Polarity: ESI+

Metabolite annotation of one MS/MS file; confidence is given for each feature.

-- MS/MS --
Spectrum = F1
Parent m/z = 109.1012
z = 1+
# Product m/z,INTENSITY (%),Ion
55.0544,10,C4H7+ loss of C4H6
67.0544,100,C5H7+ loss of C3H6
68.0578,3,
69.0699,4,
70.0979,3,
79.0541,7,C6H7+ loss of C2H6
81.0700,30,C6H9+ loss of C2H4
83.0491,2,
109.1014,52,precursor
-> Composition C8H13+; not identified further. Confidence 1.00.

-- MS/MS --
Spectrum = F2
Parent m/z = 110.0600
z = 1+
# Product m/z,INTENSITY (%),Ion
55.0545,2,C4H7+ loss of C2HNO
65.0387,1,C5H5+ loss of CH3NO
67.0418,2,
68.9823,1,
80.0494,1,C5H6N+ loss of CH2O
82.0651,5,C5H8N+ loss of CO
83.0492,1,C5H7O+ loss of HCN
86.9926,2,
100.0244,1,
105.0028,1,
110.0599,100,precursor
-> Composition C6H8NO+; not identified further. Confidence 1.00.

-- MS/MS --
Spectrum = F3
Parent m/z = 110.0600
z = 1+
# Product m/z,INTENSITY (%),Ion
55.0544,4,C4H7+ loss of C2HNO
65.0387,5,C5H5+ loss of CH3NO
68.9821,1,
83.0492,5,C5H7O+ loss of HCN
86.9925,3,
92.0493,14,C6H6N+ loss of H2O
100.0242,2,
105.0036,3,
110.0598,100,precursor
-> Composition C6H8NO+; not identified further. Confidence 1.00.
Possible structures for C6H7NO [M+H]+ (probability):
  3-oxocyclopentanecarbonitrile, N#CC1CCC(=O)C1 (23%)
  other (77%)

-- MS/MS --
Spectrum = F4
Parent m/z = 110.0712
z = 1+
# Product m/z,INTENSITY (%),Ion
55.0545,4,C4H7+ loss of CHN3
56.0497,11,C3H6N+ loss of C2H2N2
74.0342,2,
81.0446,4,C4H5N2+ loss of CH3N
83.0602,69,C4H7N2+ loss of HCN
93.0446,56,C5H5N2+ loss of NH3
110.0711,100,precursor
-> Likely formula C5H7N3 ([M+H]+, ion C5H8N3+). Confidence 0.91.
Possible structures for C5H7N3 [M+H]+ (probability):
  2-(1H-imidazol-5-yl)ethenamine, NC=Cc1cnc[nH]1 (7%)
  3,4-diaminopyridine, N=c1cc[nH]cc1N (4%)
  other (89%)

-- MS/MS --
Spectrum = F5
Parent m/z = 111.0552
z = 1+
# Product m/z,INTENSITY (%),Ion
55.0544,19,C4H7+ loss of CN2O
65.0386,1,
69.0180,18,
69.0451,1,
82.0524,50,
83.0491,22,
83.0602,62,C4H7N2+ loss of CO
95.0240,2,
111.0551,100,precursor
-> Likely formula C5H6N2O ([M+H]+, ion C5H7N2O+). Class: Azoles. Confidence 0.96.
Possible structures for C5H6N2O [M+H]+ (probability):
  Imidazole-4-acetaldehyde, O=CCc1c[nH]cn1 (49%)
  2-(1H-imidazol-2-yl)ethenol, OC=Cc1ncc[nH]1 (8%)
  1,2-dihydropyrazine-2-carbaldehyde, O=CC1C=NC=CN1 (5%)
  other (38%)

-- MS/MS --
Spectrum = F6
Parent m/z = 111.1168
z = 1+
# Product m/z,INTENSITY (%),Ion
55.0179,11,
55.0544,100,C4H7+ loss of C4H8
65.0387,8,
66.0078,7,
69.0333,7,
69.0699,45,C5H9+ loss of C3H6
83.0490,92,
-> Composition C8H15+; not identified further. Confidence 0.98.

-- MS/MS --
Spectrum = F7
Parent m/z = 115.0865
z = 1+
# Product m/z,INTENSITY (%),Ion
55.9973,2,
70.0652,100,C4H8N+ loss of CH3NO
97.0646,9,
97.0756,2,
98.9542,3,
108.0459,2,
115.0864,16,precursor
-> Composition C5H11N2O+; not identified further. Class: Carboxylic acids and derivatives. Confidence 1.00.
Possible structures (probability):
  3-aminopiperidin-2-one, NC1CCCNC1=O as [M+H]+ (34%)
  Ornithine, NCCCC(N)C(=O)O as [M+H-H2O]+ (28%)
  prolinamide, NC(=O)C1CCCN1 as [M+H]+ (7%)
  other (31%)

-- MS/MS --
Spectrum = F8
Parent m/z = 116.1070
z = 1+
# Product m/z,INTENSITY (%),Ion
54.9875,1,
57.0339,1,
57.0701,1,
58.0654,22,C3H8N+ loss of C3H6O
59.0732,16,
64.9328,1,
70.0653,3,C4H8N+ loss of C2H6O
70.0986,1,
71.0856,6,C5H11+ loss of CH3NO
74.0601,9,C3H8NO+ loss of C3H6
74.9377,6,
84.0808,1,C5H10N+ loss of CH4O
88.0756,6,C4H10NO+ loss of C2H4
92.9485,1,
98.0599,6,
101.9625,1,
116.1070,100,precursor
-> Composition C6H14NO+; not identified further. Confidence 0.99.

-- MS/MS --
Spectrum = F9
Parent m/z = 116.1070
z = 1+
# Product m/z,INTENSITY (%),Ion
55.0183,3,
57.0339,4,C3H5O+ loss of C3H9N
58.0653,28,C3H8N+ loss of C3H6O
70.0653,34,C4H8N+ loss of C2H6O
71.0494,100,C4H7O+ loss of C2H7N
71.0835,11,
74.9377,16,
75.0260,33,
88.0752,7,C4H10NO+ loss of C2H4
92.9481,4,
93.0366,32,
98.0604,5,
98.0678,3,
99.0443,39,
116.1069,53,precursor
-> Composition C6H14NO+; not identified further. Confidence 0.95.

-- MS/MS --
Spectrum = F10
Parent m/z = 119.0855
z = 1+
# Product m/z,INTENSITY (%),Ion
79.0542,3,
91.0544,100,C7H7+ loss of C2H4
101.1156,4,
119.0854,19,precursor
-> Composition C9H11+; not identified further. Confidence 1.00.

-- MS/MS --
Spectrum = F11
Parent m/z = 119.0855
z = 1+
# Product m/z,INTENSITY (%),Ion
91.0543,100,C7H7+ loss of C2H4
101.1156,4,
119.0854,19,precursor
-> Composition C9H11+; not identified further. Confidence 1.00.

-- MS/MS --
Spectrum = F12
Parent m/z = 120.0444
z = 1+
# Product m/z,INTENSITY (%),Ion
65.0387,22,C5H5+ loss of C2HNO
69.9355,3,
92.0493,100,C6H6N+ loss of CO
110.0599,3,
120.0442,75,precursor
-> Best structure, with high confidence: 2-Aminobenzoic acid, Nc1ccccc1C(=O)O (C7H7NO2, [M+H-H2O]+). Confidence 0.94.
Possible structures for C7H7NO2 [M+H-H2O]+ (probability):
  2-Aminobenzoic acid, Nc1ccccc1C(=O)O (94%)
  other (6%)

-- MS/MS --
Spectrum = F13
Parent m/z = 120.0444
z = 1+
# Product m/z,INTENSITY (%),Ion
65.0386,22,C5H5+ loss of C2HNO
92.0493,100,C6H6N+ loss of CO
110.0598,2,
114.9704,2,
120.0441,76,precursor
-> Composition C7H6NO+; not identified further. Confidence 1.00.

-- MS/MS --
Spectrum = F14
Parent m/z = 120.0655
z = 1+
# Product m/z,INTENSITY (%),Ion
58.0653,100,C3H8N+ loss of CH2O3
70.0382,5,
72.0808,5,
91.0540,6,
92.0574,9,
93.0696,3,
102.0548,5,C4H8NO2+ loss of H2O
103.0542,2,
103.0625,9,
114.9705,3,
120.0652,49,precursor
-> Composition C4H10NO3+; not identified further. Class: Carboxylic acids and derivatives. Confidence 1.00.
Possible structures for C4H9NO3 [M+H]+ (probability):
  2-hydroxy-N,N-dimethyl-2-oxoethanamine oxide, C[N+](C)([O-])CC(=O)O (in silico) (7%)
  2-[hydroxy(methyl)amino]propanoic acid, CC(C(=O)O)N(C)O (in silico) (4%)
  other (89%)

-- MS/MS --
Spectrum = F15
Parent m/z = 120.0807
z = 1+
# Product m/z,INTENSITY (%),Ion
77.0387,1,
91.0540,5,C7H7+ loss of CH3N
93.0698,11,C7H9+ loss of HCN
95.0489,2,
103.0541,51,C8H7+ loss of NH3
120.0806,100,precursor
-> Composition C8H10N+; not identified further. Confidence 1.00.

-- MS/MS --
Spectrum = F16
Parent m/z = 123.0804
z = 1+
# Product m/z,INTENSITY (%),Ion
55.0547,7,C4H7+ loss of C4H4O
67.0545,65,C5H7+ loss of C3H4O
69.9810,25,
78.0781,4,
79.0543,33,C6H7+ loss of C2H4O
81.0700,38,C6H9+ loss of C2H2O
93.0700,20,C7H9+ loss of CH2O
95.0491,10,C6H7O+ loss of C2H4
95.0857,64,C7H11+ loss of CO
96.0307,5,
105.0699,7,C8H9+ loss of H2O
112.8546,4,
123.0806,100,precursor
-> Composition C8H11O+; not identified further. Confidence 1.00.

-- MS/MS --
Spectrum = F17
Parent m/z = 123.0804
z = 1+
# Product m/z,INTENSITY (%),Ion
55.0547,6,C4H7+ loss of C4H4O
67.0544,36,C5H7+ loss of C3H4O
79.0542,26,C6H7+ loss of C2H4O
81.0699,48,C6H9+ loss of C2H2O
95.0491,8,C6H7O+ loss of C2H4
95.0855,50,C7H11+ loss of CO
123.0805,100,precursor
-> Composition C8H11O+; not identified further. Confidence 1.00.

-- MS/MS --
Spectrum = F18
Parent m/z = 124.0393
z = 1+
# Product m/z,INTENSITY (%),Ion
70.0953,2,
78.0341,2,C5H4N+ loss of CH2O2
80.0497,10,C5H6N+ loss of CO2
82.9420,4,
96.0446,47,C5H6NO+ loss of CO
118.9634,8,
124.0395,100,precursor
-> Likely formula C6H5NO2 ([M+H]+, ion C6H6NO2+). Class: Pyridines and derivatives. Confidence 0.96.
Possible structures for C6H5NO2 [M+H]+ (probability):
  nicotinic acid, O=C(O)c1cccnc1 (16%)
  Isonicotinic acid, O=C(O)c1ccncc1 (14%)
  1H-azepine-4,5-dione, O=c1cc[nH]ccc1=O (5%)
  1,4-dihydrofuro[3,4-b]pyrrol-6-one, O=C1OCc2cc[nH]c21 (4%)
  other (61%)

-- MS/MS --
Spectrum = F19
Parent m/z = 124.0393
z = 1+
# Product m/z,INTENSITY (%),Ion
95.0125,100,C5H3O2+ loss of CH3N
-> Composition C6H6NO2+; not identified further. Confidence 0.96.

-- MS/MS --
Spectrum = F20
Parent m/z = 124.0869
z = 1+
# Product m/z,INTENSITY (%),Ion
56.0496,5,C3H6N+ loss of C3H4N2
83.0604,81,C4H7N2+ loss of C2H3N
96.0682,4,
97.0759,13,C5H9N2+ loss of HCN
124.0869,100,precursor
-> Composition C6H10N3+; not identified further. Confidence 1.00.

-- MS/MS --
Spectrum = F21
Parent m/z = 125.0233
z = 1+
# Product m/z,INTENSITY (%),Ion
55.0547,3,
56.0499,2,
56.9652,2,
58.0655,17,
69.0337,100,C4H5O+ loss of C2O2
70.0654,4,
71.0493,3,
83.0857,3,
96.0810,2,
98.0603,7,
98.0966,25,
123.0443,2,
-> Composition C6H5O3+; not identified further. Confidence 0.92.

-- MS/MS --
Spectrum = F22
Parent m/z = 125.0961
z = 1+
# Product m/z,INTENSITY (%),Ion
55.0180,10,C3H3O+ loss of C5H10
55.0545,45,C4H7+ loss of C4H6O
69.0338,9,C4H5O+ loss of C4H8
79.0542,48,C6H7+ loss of C2H6O
81.0698,67,C6H9+ loss of C2H4O
83.0492,15,C5H7O+ loss of C3H6
83.9298,11,
84.9597,14,
94.0562,8,
107.0492,10,
125.0961,100,precursor
-> Composition C8H13O+; not identified further. Confidence 1.00.
